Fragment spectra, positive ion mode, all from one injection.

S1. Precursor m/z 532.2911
# > 40 %
126.0213 [C2H8NO3S+], 335.2351 [C24H31O+], 460.2451 [C23H40O7S+•]
# 10–40 %
177.1271 [C12H17O+], 208.0619, 209.1304, 211.1481 [C16H19+], 225.1604, 227.1419 [C16H19O+], 237.1594, 253.1563, 267.1718, 317.2242 [C24H29+], 318.2274 [C16H32NO5+], 336.2364, 353.2452 [C24H33O2+], 461.2597 [C26H39NO4S+•], 478.2553
ID: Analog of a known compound (CC(CCC(=O)NCCS(=O)(=O)O)C1CCC2C3C(O)CC4CC(=O)CCC4(C)C3CC(O)C12C); mass difference +18.0106, +H2O. (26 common, 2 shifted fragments) Ion formula C26H46NO8S+. Treat the relationship as a lead only. tR 3.9 min.

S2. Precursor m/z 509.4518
# > 40 %
135.1162 [C10H15+], 219.2097 [C16H27+], 237.2202 [C16H29O+]
# 10–40 %
95.0859 [C7H11+], 97.0647 [C6H9O+], 97.1004 [C7H13+], 109.0978, 111.0814, 121.1002 [C9H13+], 123.1162 [C9H15+], 137.1305, 139.1118 [C9H15O+], 149.1328 [C11H17+], 153.1250, 163.1457, 167.1402, 181.1561, 473.4274
ID: The ion is C32H61O4+. Likely class: Fatty Acyls. Confidence 1.00. tR 8.2 min.

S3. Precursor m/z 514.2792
# > 40 %
126.0223 [C2H8NO3S+], 335.2356 [C24H31O+], 353.2445 [C24H33O2+]
# 10–40 %
147.1169 [C11H15+], 159.1162 [C12H15+], 161.1326 [C12H17+], 175.1111 [C12H15O+], 199.1460, 208.0618, 307.2384, 317.2246, 336.2378, 337.2512 [C24H33O+], 354.2498, 355.2597, 371.2558 [C24H35O3+], 460.2485, 462.2629
ID: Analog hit: taurohyocholic acid | CC(CCC(=O)NCCS(=O)(=O)O)C1CCC2C3C(O)C(O)C4CC(O)CCC4(C)C3CCC12C | [M+H-H2O]+ | delta +15.9949 | +O. 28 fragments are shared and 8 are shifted. That gives C26H44NO7S+. Likely change: an extra oxygen (hydroxylated or oxidized form). The link is tentative. tR 4.5 min.

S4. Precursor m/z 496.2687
# > 40 %
126.0224 [C2H8NO3S+]
# 10–40 %
145.1008 [C11H13+], 147.1167 [C11H15+], 157.0998 [C12H13+], 159.1169 [C12H15+], 175.1113 [C12H15O+], 208.0629 [C7H14NO4S+], 211.1480 [C16H19+], 307.2408 [C23H31+], 317.2248 [C24H29+], 335.2365 [C24H31O+], 353.2473 [C24H33O2+], 460.2522 [C26H38NO4S+]
# ≤ 10 %
133.1016 [C10H13+], 171.1164 [C13H15+], 177.1277 [C12H17O+], 197.1321 [C15H17+], 199.1480 [C15H19+]
ID: The ion is C26H42NO6S+. Likely class: Steroids and steroid derivatives. Confidence 1.00. tR 4.5 min.

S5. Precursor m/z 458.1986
# > 40 %
151.0744 [C9H11O2+]
# 10–40 %
141.0171 [C6H5O4+], 247.1329 [C15H19O3+]
# ≤ 10 %
101.0246, 113.0195, 131.0838, 137.0998, 142.9389, 145.1003 [C11H13+], 152.0751, 203.1015, 215.0637, 217.0883, 235.8947, 247.0995, 281.1777, 306.8026, 307.0770
ID: C21H32NO10+; most likely C21H28O10 as [M+NH4]+. No structure assigned. Confidence 0.91. tR 4.0 min.
Chance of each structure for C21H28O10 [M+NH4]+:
- gamma-CEHC glucuronide, Cc1c(OC2OC(C(=O)O)C(O)C(O)C2O)cc2c(c1C)OC(C)(CCC(=O)O)CC2 (0.15)
- none of these (0.85)

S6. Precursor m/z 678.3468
# > 40 %
462.2656 [C22H40NO9+]
# 10–40 %
319.2380, 337.2514 [C24H33O+], 463.2697, 480.2740
# ≤ 10 %
126.0217 [C2H8NO3S+], 199.1478 [C15H19+], 208.0576, 209.1340, 227.1390, 320.2411, 338.2525, 352.1586, 462.1994, 464.2764 [C29H38NO4+], 465.2765, 481.2786, 498.2849
ID: C32H56NO12S+; most likely C32H55NO12S as [M+H]+. No structure assigned. Likely class: Steroids and steroid derivatives. Confidence 0.94. tR 4.4 min.
Chance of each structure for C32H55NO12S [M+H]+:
- CC(CCC(=O)NCCS(=O)(=O)O)C1CCC2C3C(O)CC4CC(OC5OC(CO)C(O)C(O)C5O)CCC4(C)C3CC(O)C12C (0.43)
- none of these (0.57)

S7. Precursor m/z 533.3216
# > 40 %
227.1432 [C16H19O+], 337.2498, 462.2671 [C26H40NO4S+]
# 10–40 %
126.0262, 159.1180, 161.1325 [C12H17+], 199.1435 [C10H19N2O2+], 201.1653 [C12H25S+], 208.0609 [C10H10NO4+], 209.1290 [C11H17N2O2+], 213.1662 [C13H25S+], 241.1655, 319.2426, 338.2585 [C24H34O+•], 347.2776, 463.2571, 464.2628, 480.2746 [C26H42NO5S+]
ID: Taurocholic acid, CC(CCC(=O)NCCS(=O)(=O)O)C1CCC2C3C(O)CC4CC(O)CCC4(C)C3CC(O)C12C or a close isomer (C26H45NO7S, [M+NH4]+). Likely class: Steroids and steroid derivatives. Confidence 0.97. tR 5.2 min.
Chance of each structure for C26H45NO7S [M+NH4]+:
- Taurocholic acid, CC(CCC(=O)NCCS(=O)(=O)O)C1CCC2C3C(O)CC4CC(O)CCC4(C)C3CC(O)C12C (0.48)
- CC(CCC(=O)NCCS(=O)(=O)O)C1CCC2C3(O)CCC4CC(O)CCC4(C)C3CC(O)C12C (0.18)
- CC(CCC(=O)NCCS(=O)(=O)O)C1CCC2C3C(O)CC4CC(O)CCC4(C)C3(O)CCC12C (0.04)
- CC1CC(O)CC2CC(O)C3C(CC(O)C4(C)C(C(C)CCC(=O)NCCS(=O)(=O)O)CCC34)C12 (0.04)
- none of these (0.26)

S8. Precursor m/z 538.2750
# > 40 %
148.0040 [C2H7NNaO3S+]
# 10–40 %
411.2466, 518.2483
# ≤ 10 %
149.0095, 150.0010, 393.2382, 395.2515, 412.2498, 413.2622, 484.2506, 502.2569, 519.2591, 520.2635, 536.2661
ID: The ion is C26H45NNaO7S+. Likely class: Steroids and steroid derivatives. Confidence 0.97. tR 4.5 min.

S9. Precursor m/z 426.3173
# > 40 %
355.2612 [C24H35O2+]
# 10–40 %
159.1174 [C12H15+], 199.1493, 213.1646 [C16H21+], 245.1543, 356.2675
# ≤ 10 %
145.1019 [C11H13+], 147.1163 [C11H15+], 157.0989, 161.1334, 209.1326 [C16H17+], 215.1795 [C16H23+], 227.1749, 241.1921, 247.1713, 254.1997, 337.2514 [C24H33O+], 357.2686
ID: cholic acid, CC(CCC(=O)O)C1CCC2C3C(O)CC4CC(O)CCC4(C)C3CC(O)C12C or a close isomer (C24H40O5, [M+NH4]+). Likely class: Steroids and steroid derivatives. Confidence 0.96. tR 5.4 min.
Chance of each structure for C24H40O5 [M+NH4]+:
- cholic acid, CC(CCC(=O)O)C1CCC2C3C(O)CC4CC(O)CCC4(C)C3CC(O)C12C (0.44)
- Muricholic acid, CC(CCC(=O)O)C1CCC2C3C(O)C(O)C4CC(O)CCC4(C)C3CCC12C (0.10)
- CC(CCC(=O)O)C1C(O)CC2C3C(O)CC4CCCCC4(C)C3CC(O)C21C (0.07)
- CC(CCC(=O)O)C1CC(O)C2C3CCC4CC(O)CCC4(C)C3C(O)CC12C (0.05)
- 1,3,12-Trihydroxycholan-24-oic acid, CC(CCC(=O)O)C1CCC2C3CCC4CC(O)CC(O)C4(C)C3CC(O)C12C (0.04)
- none of these (0.30)

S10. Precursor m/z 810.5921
# > 40 %
146.9817 [C2H5NaO4P+], 184.0730
# 10–40 %
627.5278, 629.4718, 751.5256 [C41H77NaO8P+], 753.4637, 808.5612, 810.5947 [C44H86NNaO8P+ (precursor)]
# ≤ 10 %
86.0963 [C5H12N+], 185.0766, 301.2079, 605.5486, 625.5092, 628.5287, 749.4985, 750.5135, 752.5360, 754.4697
ID: The ion is C44H86NNaO8P+. Likely class: Glycerophospholipids. Confidence 0.95. tR 8.8 min.

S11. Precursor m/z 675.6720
# > 40 %
338.3402 [C22H44NO+]
# 10–40 %
303.3035 [C22H39+], 321.3148 [C22H41O+], 339.3456
# ≤ 10 %
97.1000 [C7H13+], 109.1021, 111.1189, 114.0909 [C6H12NO+], 123.1201, 135.1180, 149.1347, 163.1468, 170.1520, 177.1643 [C13H21+], 212.1985, 240.2341, 322.3167, 340.3464
ID: The ion is C44H87N2O2+. Likely class: Fatty Acyls. Confidence 0.99. tR 9.7 min.

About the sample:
Organism: Mus musculus
Mass spectrometer: maXis 4G
Study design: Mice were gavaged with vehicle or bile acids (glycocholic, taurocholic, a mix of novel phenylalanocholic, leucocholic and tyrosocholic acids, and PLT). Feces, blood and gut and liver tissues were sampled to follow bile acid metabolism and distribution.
Material: gallbladder
Extract: methanol-water (7:3)
Treatment: vehicle
Project: Bile acids gavage experiment
